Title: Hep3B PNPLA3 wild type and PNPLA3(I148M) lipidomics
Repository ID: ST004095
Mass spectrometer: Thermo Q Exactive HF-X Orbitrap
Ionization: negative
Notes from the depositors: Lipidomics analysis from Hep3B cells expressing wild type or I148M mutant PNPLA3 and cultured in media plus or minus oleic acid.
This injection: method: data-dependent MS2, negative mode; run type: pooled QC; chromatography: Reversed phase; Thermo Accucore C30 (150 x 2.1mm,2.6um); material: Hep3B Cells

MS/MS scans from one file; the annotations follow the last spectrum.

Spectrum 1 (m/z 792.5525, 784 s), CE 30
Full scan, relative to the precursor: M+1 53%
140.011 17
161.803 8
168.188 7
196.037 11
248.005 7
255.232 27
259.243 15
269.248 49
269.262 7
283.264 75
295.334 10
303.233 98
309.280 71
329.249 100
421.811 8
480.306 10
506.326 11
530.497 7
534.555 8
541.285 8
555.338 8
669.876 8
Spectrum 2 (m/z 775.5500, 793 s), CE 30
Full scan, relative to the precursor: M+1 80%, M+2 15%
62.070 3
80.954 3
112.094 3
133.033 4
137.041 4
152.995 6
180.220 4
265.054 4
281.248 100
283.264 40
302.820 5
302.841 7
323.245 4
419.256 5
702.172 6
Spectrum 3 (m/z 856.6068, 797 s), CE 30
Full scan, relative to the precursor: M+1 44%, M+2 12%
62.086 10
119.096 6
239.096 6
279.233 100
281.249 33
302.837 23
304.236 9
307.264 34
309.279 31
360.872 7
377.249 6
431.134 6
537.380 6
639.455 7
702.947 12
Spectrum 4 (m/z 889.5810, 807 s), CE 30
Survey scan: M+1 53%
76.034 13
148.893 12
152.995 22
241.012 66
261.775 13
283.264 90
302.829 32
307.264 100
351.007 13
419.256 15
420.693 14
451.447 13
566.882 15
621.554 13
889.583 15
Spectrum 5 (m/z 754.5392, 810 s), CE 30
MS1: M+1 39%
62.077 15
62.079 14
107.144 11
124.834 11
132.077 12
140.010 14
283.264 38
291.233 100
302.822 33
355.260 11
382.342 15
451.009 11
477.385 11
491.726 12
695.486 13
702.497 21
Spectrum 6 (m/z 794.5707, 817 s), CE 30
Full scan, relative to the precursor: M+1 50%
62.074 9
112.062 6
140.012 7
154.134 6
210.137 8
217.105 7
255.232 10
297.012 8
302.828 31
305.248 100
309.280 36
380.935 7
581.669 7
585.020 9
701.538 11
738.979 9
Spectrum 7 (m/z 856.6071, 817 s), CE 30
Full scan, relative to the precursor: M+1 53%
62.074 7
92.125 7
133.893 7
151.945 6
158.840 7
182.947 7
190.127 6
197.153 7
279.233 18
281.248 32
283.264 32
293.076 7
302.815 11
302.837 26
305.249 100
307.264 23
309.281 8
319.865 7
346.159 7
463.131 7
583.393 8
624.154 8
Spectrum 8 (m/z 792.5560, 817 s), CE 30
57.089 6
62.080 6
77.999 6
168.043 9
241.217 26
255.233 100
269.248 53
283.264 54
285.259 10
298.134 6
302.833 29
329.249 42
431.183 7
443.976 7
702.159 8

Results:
1 (792.5525): Fragments are those of a phosphatidylethanolamine. Mass fits PE 40:5, C45H80NO8P, as [M-H]-.
Fragment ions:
506.326: C25H49NO7P-
329.249: C22H33O2-
309.280: C20H37O2-
303.233: C20H31O2-
283.264: C18H35O2-
269.248: C17H33O2-
259.243: C19H31-
255.232: C16H31O2-
196.037: C5H11NO5P-
140.011: C2H7NO4P-
2 (775.5500): Lipid: PG 18:0_18:1 (C42H81O10P, [M-H]-).
Fragment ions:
419.256: C21H40O6P-
283.264: C18H35O2-
281.248: C18H33O2-
3 (856.6068): [M+HCOO]- of PC 38:3, C46H86NO8P.
Fragment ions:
537.380: C31H53O7-
377.249: C26H33O2-
309.279: C20H37O2-
307.264: C20H35O2-
281.249: C18H33O2-
279.233: C18H31O2-
4 (889.5810): Head-group and chain ions give phosphatidylinositol: PI 18:0_20:2, C47H87O13P, [M-H]-.
Fragment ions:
889.583: C47H86O13P- (precursor)
419.256: C21H40O6P-
307.264: C20H35O2-
283.264: C18H35O2-
241.012: C6H10O8P-
152.995: C3H6O5P-
5 (754.5392): [M-H]- of PE 18:0_19:3, C42H78NO8P (rule-based lipid annotation).
Fragment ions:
702.497: C42H71O6P-•
355.260: C17H40O5P-
291.233: C19H31O2-
283.264: C18H35O2-
6 (794.5707): [M-H]- of PE 20:1_20:3, C45H82NO8P (rule-based lipid annotation).
Fragment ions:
309.280: C20H37O2-
305.248: C20H33O2-
255.232: C16H31O2-
140.012: C2H7NO4P-
7 (856.6071): Likely formula C46H86NO8P ([M+HCOO]-, ion C47H87NO10P-). Likely class: Glycerophospholipids.
Fragment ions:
346.159: C26H20N-
307.264: C20H35O2-
305.249: C20H33O2-
283.264: C18H35O2-
281.248: C18H33O2-
279.233: C18H31O2-
8 (792.5560): Likely formula C45H80NO8P ([M-H]-, ion C45H79NO8P-).
Fragment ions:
431.183: C20H32O8P-
329.249: C22H33O2-
285.259: C21H33-
283.264: C18H35O2-
269.248: C17H33O2-
255.233: C16H31O2-
241.217: C15H29O2-
168.043: C4H11NO4P-
77.999: C4NO-
